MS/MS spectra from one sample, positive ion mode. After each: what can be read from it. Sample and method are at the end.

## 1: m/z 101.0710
59.0606,999[C2H7N2+ loss of C2H2O]  60.0446,178[C2H6NO+ loss of C2H3N]
Assignment: Ion C4H9N2O+, likely [M+H]+ of C4H8N2O; structure open. Likely class: Carboxylic acids and derivatives. Estimated probability 0.98. Observed at 8 s.

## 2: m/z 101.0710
59.0606,999[C2H7N2+ loss of C2H2O]  60.0446,114[C2H6NO+ loss of C2H3N]  62.9169,46  71.8886,49  84.0888,70  86.0555,50  89.8834,52  101.0711,82[precursor]
Assignment: Ion formula C4H9N2O+; adduct and structure open. Estimated probability 0.99. Observed at 16 s.

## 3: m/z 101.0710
59.0606,999[C2H7N2+ loss of C2H2O]  60.0446,140[C2H6NO+ loss of C2H3N]  65.8973,44  69.8778,39  77.0414,43  96.9133,39  101.0709,81[precursor]
Assignment: Ion formula C4H9N2O+; adduct and structure open. Estimated probability 0.99. Observed at 44 s.

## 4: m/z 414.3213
133.0860,10  271.1542,636[C14H23O5+]  397.2950,999[C23H41O5+ loss of NH3]  414.3216,160[precursor]
Assignment: Ion formula C23H44NO5+; adduct and structure open. Estimated probability 0.96. Observed at 62 s.

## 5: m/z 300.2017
89.0598,116[C4H9O2+]  133.0860,172[C6H13O3+]  177.1123,112  195.1228,17  239.1491,18  283.1753,999[C12H27O7+ loss of NH3]  300.2016,15[precursor]
Assignment: Hexaethylene glycol, OCCOCCOCCOCCOCCOCCO; C12H26O7, [M+NH4]+. No standard was run. Estimated probability 0.96. Observed at 63 s.
Ranked candidates for C12H26O7 [M+NH4]+: Hexaethylene glycol, OCCOCCOCCOCCOCCOCCO 0.96; none of these 0.04

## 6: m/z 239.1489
87.0441,12  89.0597,999[C4H9O2+]  107.0703,22  130.0864,43  133.0860,765[C6H13O3+]  151.0966,70[C6H15O4+ loss of C4H8O2]  177.1122,105[C8H17O4+ loss of C2H6O2]  195.1229,55[C8H19O5+ loss of C2H4O]  239.1490,275[precursor]
Assignment: Ion formula C10H23O6+; adduct and structure open. Likely class: Organooxygen compounds. Estimated probability 1.00. Observed at 66 s.

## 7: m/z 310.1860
72.0445,245[C3H6NO+]  116.0707,188[C5H10NO2+]  133.0860,46[C6H13O3+]  160.0970,282[C7H14NO3+]  204.1233,186[C9H18NO4+]  239.1491,162[C10H23O6+ loss of C3H5NO]  248.1495,94[C11H22NO5+ loss of C2H6O2]  282.1913,259[C12H28NO6+ loss of CO]  292.1757,173[C13H26NO6+ loss of H2O]  310.1862,999[precursor]
Assignment: Ion C13H28NO7+, likely [M+H]+ of C13H27NO7; structure open. Estimated probability 0.99. Observed at 72 s.
Ranked candidates for C13H27NO7 [M+H]+: O=CNCCOCCOCCOCCOCCOCCO (in silico) 0.18; none of these 0.82

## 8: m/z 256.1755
89.0598,192[C4H9O2+]  133.0860,313[C6H13O3+]  151.0966,28  177.1123,72[C8H17O4+ loss of C2H9NO2]  195.1230,25  239.1491,999[C10H23O6+ loss of NH3]
Assignment: pentaethylene glycol, OCCOCCOCCOCCOCCO; C10H22O6, [M+NH4]+. No standard was run. Estimated probability 0.90. Observed at 73 s.
Ranked candidates for C10H22O6 [M+NH4]+: pentaethylene glycol, OCCOCCOCCOCCOCCO 0.90; none of these 0.10

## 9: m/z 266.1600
72.0445,999[C3H6NO+]  89.0598,74[C4H9O2+]  116.0707,331[C5H10NO2+]  133.0860,42[C6H13O3+]  160.0970,213[C7H14NO3+]  195.1230,116[C8H19O5+ loss of C3H5NO]  204.1233,116[C9H18NO4+ loss of C2H6O2]  238.1651,551[C10H24NO5+ loss of CO]  248.1495,148[C11H22NO5+ loss of H2O]  266.1602,782[precursor]
Assignment: Ion C11H24NO6+, likely [M+H]+ of C11H23NO6; structure open. Likely class: Carboxylic acids and derivatives. Estimated probability 0.99. Observed at 73 s.
Ranked candidates for C11H23NO6 [M+H]+: O=CNCCOCCOCCOCCOCCO (in silico) 0.19; none of these 0.81

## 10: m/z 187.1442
58.0654,26[C3H8N+]  72.0808,21[C4H10N+]  74.0601,205[C3H8NO+]  96.0808,128[C6H10N+ loss of C3H9NO2]  111.0918,69[C6H11N2+ loss of C3H8O2]  112.0996,284  114.0915,330[C6H12NO+ loss of C3H7NO]  142.1229,22[C8H16NO+ loss of CH3NO]  154.1228,193  187.1443,999[precursor]
Assignment: Ion C9H19N2O2+, likely [M+H]+ of C9H18N2O2; structure open. Estimated probability 0.89. Observed at 74 s.
Ranked candidates for C9H18N2O2 [M+H]+: CC1(C)CC(=NO)CC(C)(C)N1O 0.25; 5-ethyl-3-hydroxy-2,2,4,4-tetramethyl-1-oxidoimidazol-1-ium, CCC1=[N+]([O-])C(C)(C)N(O)C1(C)C 0.11; 3-hydroxy-2,2,4,4,6-pentamethyl-1-oxido-5H-pyrimidin-1-ium, CC1=[N+]([O-])C(C)(C)N(O)C(C)(C)C1 0.07; CC1=[N+]([O-])C(C)C(C)N(O)C1(C)C 0.05; none of these 0.52

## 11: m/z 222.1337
72.0445,999[C3H6NO+]  88.0758,17  89.0598,34  116.0707,196[C5H10NO2+]  133.0860,24  160.0969,78[C7H14NO3+ loss of C2H6O2]  181.0261,124  194.1389,319[C8H20NO4+ loss of CO]  204.1233,36  222.1338,108[precursor]
Assignment: Ion formula C9H20NO5+; adduct and structure open. Estimated probability 0.98. Observed at 76 s.

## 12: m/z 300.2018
89.0598,115[C4H9O2+]  133.0860,176[C6H13O3+]  136.0618,44  177.1123,108  195.1228,15  221.1385,17  239.1491,16  282.2797,12  283.1754,999[C12H27O7+ loss of NH3]  300.2010,16[precursor]
Assignment: Hexaethylene glycol, OCCOCCOCCOCCOCCOCCO; C12H26O7, [M+NH4]+. No standard was run. Estimated probability 0.95. Observed at 77 s.
Ranked candidates for C12H26O7 [M+NH4]+: Hexaethylene glycol, OCCOCCOCCOCCOCCOCCO 0.95; none of these 0.05

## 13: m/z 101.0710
59.0606,999[C2H7N2+ loss of C2H2O]  59.9010,63  60.0447,177[C2H6NO+ loss of C2H3N]  65.0857,54  101.0710,168[precursor]  101.0728,74
Assignment: Ion C4H9N2O+, likely [M+H]+ of C4H8N2O; structure open. Estimated probability 0.98. Observed at 82 s.

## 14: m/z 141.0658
68.0497,7  69.0448,8  81.0448,122[C4H5N2+ loss of C2H4O2]  82.0526,32  95.0604,169[C5H7N2+ loss of CH2O2]  111.0554,117[C5H7N2O+ loss of CH2O]  115.0241,7  123.0554,692[C6H7N2O+ loss of H2O]  141.0659,999[precursor]
Assignment: Ion C6H9N2O2+, likely [M+H]+ of C6H8N2O2; structure open. Estimated probability 0.97. Observed at 99 s.
Ranked candidates for C6H8N2O2 [M+H]+: 2-hydroxy-3-(1H-imidazol-5-yl)propanal, O=CC(O)Cc1cnc[nH]1 0.41; imidazole propionate, O=C(O)CCc1c[nH]cn1 0.03; none of these 0.56

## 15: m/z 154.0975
81.0448,57[C4H5N2+ loss of C3H7NO]  83.0604,32[C4H7N2+ loss of C3H5NO]  95.0605,197[C5H7N2+ loss of C2H5NO]  109.0762,13[C6H9N2+ loss of CH3NO]  112.0506,8[C4H6N3O+ loss of C3H6]  123.0554,50[C6H7N2O+ loss of CH5N]  124.0870,148[C6H10N3+ loss of CH2O]  125.0711,103[C6H9N2O+ loss of CH3N]  136.0871,194[C7H10N3+ loss of H2O]  154.0976,999[precursor]
Assignment: Ion C7H12N3O+, likely [M+H]+ of C7H11N3O; structure open. Estimated probability 0.96. Observed at 105 s.
Ranked candidates for C7H11N3O [M+H]+: 3-(1H-imidazol-5-yl)-2-(methylamino)propanal, CNC(C=O)Cc1cnc[nH]1 (in silico) 0.13; none of these 0.87

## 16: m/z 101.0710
58.9393,59  59.0606,999[C2H7N2+ loss of C2H2O]  60.0446,83[C2H6NO+ loss of C2H3N]  61.9412,64  83.9604,57  101.0711,87[precursor]
Assignment: Ion formula C4H9N2O+; adduct and structure open. Estimated probability 0.99. Observed at 111 s.

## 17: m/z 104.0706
56.0498,68[C3H6N+ loss of CH4O2]  57.0338,31  58.0654,198[C3H8N+ loss of CH2O2]  60.0446,209[C2H6NO+ loss of C2H4O]  68.0496,30  74.0601,503[C3H8NO+ loss of CH2O]  86.0601,999[C4H8NO+ loss of H2O]  87.0441,10  104.0707,337[precursor]
Assignment: Ion C4H10NO2+, likely [M+H]+ of C4H9NO2; structure open. Estimated probability 0.96. Observed at 117 s.
Ranked candidates for C4H9NO2 [M+H]+: [3-(hydroxymethyl)aziridin-2-yl]methanol, OCC1NC1CO 0.06; 2-(2-hydroxyethylamino)acetaldehyde, O=CCNCCO 0.05; none of these 0.89

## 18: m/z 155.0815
95.0604,210[C5H7N2+ loss of C2H4O2]  109.0398,88[C5H5N2O+ loss of C2H6O]  109.0761,46[C6H9N2+ loss of CH2O2]  127.0584,10  137.0711,999[C7H9N2O+ loss of H2O]  155.0816,542[precursor]
Assignment: Ion C7H11N2O2+, likely [M+H]+ of C7H10N2O2; structure open. Estimated probability 1.00. Observed at 121 s.

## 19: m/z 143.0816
70.0289,90[C3H4NO+ loss of C3H7NO]  81.0448,52[C4H5N2+ loss of C2H6O2]  84.0445,477[C4H6NO+ loss of C2H5NO]  95.0604,38[C5H7N2+ loss of CH4O2]  97.0762,33[C5H9N2+ loss of CH2O2]  100.0394,98[C4H6NO2+ loss of C2H5N]  108.0445,204[C6H6NO+ loss of H2O + NH3]  125.0711,642[C6H9N2O+ loss of H2O]  126.0551,290[C6H8NO2+ loss of NH3]  143.0817,999[precursor]
Assignment: Ion C6H11N2O2+, likely [M+H]+ of C6H10N2O2; structure open. Estimated probability 0.83. Observed at 123 s.

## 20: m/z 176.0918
84.0445,41[C4H6NO+ loss of C3H8O3]  85.0285,28[C4H5O2+ loss of C3H9NO2]  112.0758,616[C6H10NO+ loss of CH2O2 + H2O]  114.0551,16  118.0864,41  130.0499,26[C5H8NO3+ loss of C2H6O]  130.0864,973[C6H12NO2+ loss of CH2O2]  131.0340,24[C5H7O4+ loss of C2H7N]  158.0813,487[C7H12NO3+ loss of H2O]  176.0919,999[precursor]
Assignment: C7H13NO4, [M+H]+, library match (level 2). SMILES CCNC(CCC(=O)O)C(=O)O Isomers are not excluded. Observed at 128 s.

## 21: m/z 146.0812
72.0809,224[C4H10N+ loss of C2H2O3]  84.0809,150[C5H10N+ loss of CH2O3]  86.0601,59[C4H8NO+ loss of C2H4O2]  100.0757,50[C5H10NO+ loss of CH2O2]  100.1122,156  110.0602,162[C6H8NO+ loss of 2 H2O]  111.0441,65[C6H7O2+ loss of H2O + NH3]  112.1123,54  128.0707,999[C6H10NO2+ loss of H2O]  146.0812,121[precursor]
Assignment: Ion C6H12NO3+, likely [M+H]+ of C6H11NO3; structure open. Estimated probability 0.78. Observed at 129 s.

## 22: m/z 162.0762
56.0498,64[C3H6N+]  74.0601,69  84.0445,841[C4H6NO+ loss of C2H6O3]  90.0551,139  102.0551,240[C4H8NO2+ loss of C2H4O2]  116.0707,999[C5H10NO2+ loss of CH2O2]  120.0656,77  130.0500,589[C5H8NO3+ loss of CH4O]  145.0497,148[C6H9O4+ loss of NH3]  162.0763,260[precursor]
Assignment: Level 2: Glutamic acid gamma methyl ester | C6H11NO4 | [M+H]+ | C(CC(N)C(=O)O)C(=O)OC Stereochemistry is not determined. Observed at 137 s.

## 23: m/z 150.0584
56.0498,496[C3H6N+ loss of C2H6O2S]  61.0109,169[C2H5S+ loss of C3H7NO2]  74.0237,28[C2H4NO2+ loss of C3H8S]  74.0601,63[C3H8NO+ loss of C2H4OS]  85.0285,21[C4H5O2+ loss of CH7NS]  87.0264,47[C4H7S+ loss of CH5NO2]  102.0550,213[C4H8NO2+ loss of CH4S]  104.0529,999[C4H10NS+ loss of CH2O2]  133.0319,622[C5H9O2S+ loss of NH3]  150.0584,178[precursor]
Assignment: Putatively Methionine (C5H11NO2S, [M+H]+): CSCCC(N)C(=O)O. Observed at 150 s.

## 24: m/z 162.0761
56.0498,218[C3H6N+]  74.0237,96[C2H4NO2+ loss of C4H8O2]  74.0601,303[C3H8NO+ loss of C3H4O3]  84.0445,768[C4H6NO+ loss of C2H6O3]  102.0551,999[C4H8NO2+ loss of C2H4O2]  116.0707,932[C5H10NO2+ loss of CH2O2]  120.0656,256[C4H10NO3+ loss of C2H2O]  130.0500,508[C5H8NO3+ loss of CH4O]  145.0497,172[C6H9O4+ loss of NH3]  162.0763,334[precursor]
Assignment: Ion C6H12NO4+, likely [M+H]+ of C6H11NO4; structure open. Likely class: Carboxylic acids and derivatives. Estimated probability 0.99. Observed at 152 s.
Ranked candidates for C6H11NO4 [M+H]+: Glutamic acid gamma methyl ester, COC(=O)CCC(N)C(=O)O 0.07; N-acetyl-threonine, CC(=O)NC(C(=O)O)C(C)O 0.05; O-acetyl-threonine, CC(=O)OC(C)C(N)C(=O)O 0.05; none of these 0.83

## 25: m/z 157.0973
95.0605,184[C5H7N2+ loss of C2H6O2]  109.0761,195[C6H9N2+ loss of CH4O2]  111.0553,20[C5H7N2O+ loss of C2H6O]  111.0918,27[C6H11N2+ loss of CH2O2]  116.0708,7  139.0867,328[C7H11N2O+ loss of H2O]  157.0973,999[precursor]
Assignment: Ion C7H13N2O2+, likely [M+H]+ of C7H12N2O2; structure open. Estimated probability 0.98. Observed at 155 s.
Ranked candidates for C7H12N2O2 [M+H]+: Cn1cncc1CC(O)CO (in silico) 0.12; Cc1[nH]cnc1CC(O)CO (in silico) 0.03; Cn1cnc(CC(O)CO)c1 (in silico) 0.03; none of these 0.82

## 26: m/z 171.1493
58.0654,235[C3H8N+]  89.0711,16[C3H9N2O+ loss of C6H10]  96.0809,65[C6H10N+ loss of C3H9NO]  113.1075,25[C6H13N2+ loss of C3H6O]  114.0915,36[C6H12NO+ loss of C3H7N]  125.1075,98[C7H13N2+ loss of C2H6O]  126.0915,26[C7H12NO+ loss of C2H7N]  153.1389,35[C9H17N2+ loss of H2O]  154.1228,91[C9H16NO+ loss of NH3]  171.1494,999[precursor]
Assignment: Ion C9H19N2O+, likely [M+H]+ of C9H18N2O; structure open. Estimated probability 0.73. Observed at 182 s.

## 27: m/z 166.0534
56.0498,155[C3H6N+]  74.0238,999[C2H4NO2+ loss of C3H8OS]  74.0602,16[C3H8NO+ loss of C2H4O2S]  75.0264,300  102.0551,205[C4H8NO2+ loss of CH4OS]  120.0808,11  124.0870,12  149.0269,220[C5H9O3S+ loss of NH3]  166.0535,331[precursor]
Assignment: Putatively Methionine sulfoxide (C5H11NO3S, [M+H]+): CS(=O)CCC(N)C(=O)O. Observed at 184 s.

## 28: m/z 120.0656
56.0498,351[C3H6N+ loss of CH2O2 + H2O]  57.0338,17  74.0601,999[C3H8NO+ loss of CH2O2]  84.0445,49[C4H6NO+ loss of 2 H2O]  101.0743,10  102.0551,302[C4H8NO2+ loss of H2O]  120.0657,81[precursor]
Assignment: Ion C4H10NO3+, likely [M+H]+ of C4H9NO3; structure open. Likely class: Carboxylic acids and derivatives. Estimated probability 1.00. Observed at 212 s.
Ranked candidates for C4H9NO3 [M+H]+: threonine, CC(O)C(N)C(=O)O 0.16; none of these 0.84

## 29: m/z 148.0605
56.0498,10[C3H6N+ loss of C2H4O4]  84.0445,999[C4H6NO+ loss of CH2O2 + H2O]  85.0284,20[C4H5O2+ loss of CH5NO2]  102.0550,402[C4H8NO2+ loss of CH2O2]  130.0500,385[C5H8NO3+ loss of H2O]  148.0605,125[precursor]
Assignment: Neutral formula C5H9NO4 ([M+H]+); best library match glutamic acid, SMILES C(CC(=O)O)C(N)C(=O)O. Observed at 213 s.

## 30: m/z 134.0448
66.0698,11  70.0290,14  74.0237,999[C2H4NO2+ loss of C2H4O2]  88.0394,823[C3H6NO2+ loss of CH2O2]  92.0658,14  115.0200,11  116.0343,120[C4H6NO3+ loss of H2O]  125.9453,12  129.8255,14  134.0449,95[precursor]
Assignment: Aspartic acid, NC(CC(=O)O)C(=O)O; C4H7NO4, [M+H]+. No standard was run. Estimated probability 0.97. Observed at 223 s.
Ranked candidates for C4H7NO4 [M+H]+: Aspartic acid, NC(CC(=O)O)C(=O)O 0.97; none of these 0.03

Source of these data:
Organism: Komagataella phaffii
Instrument: Q Exactive HF
Study design: Untargeted LC-MS/MS metabolomics of the yeast Komagataella phaffii using HILIC separation in positive mode. Runs differ only in acquisition settings (mass range, collision energy); there is no biological comparison.
Preparation in this study: SeQuant ZIC-pHILIC column (150x2.1 mm, 5 um); A: 90% ammonium bicarbonate pH 9.2 / 10% ACN, B: ACN; Q Exactive HF, positive mode, DDA with inclusion list, NCE 10 and 30.
Method: ZIC-pHILIC positive DDA low mass range, NCE 10
Dataset: Komagataella phaffii metabolites Zic-pHILIC
Tags: yeast, HILIC, metabolites
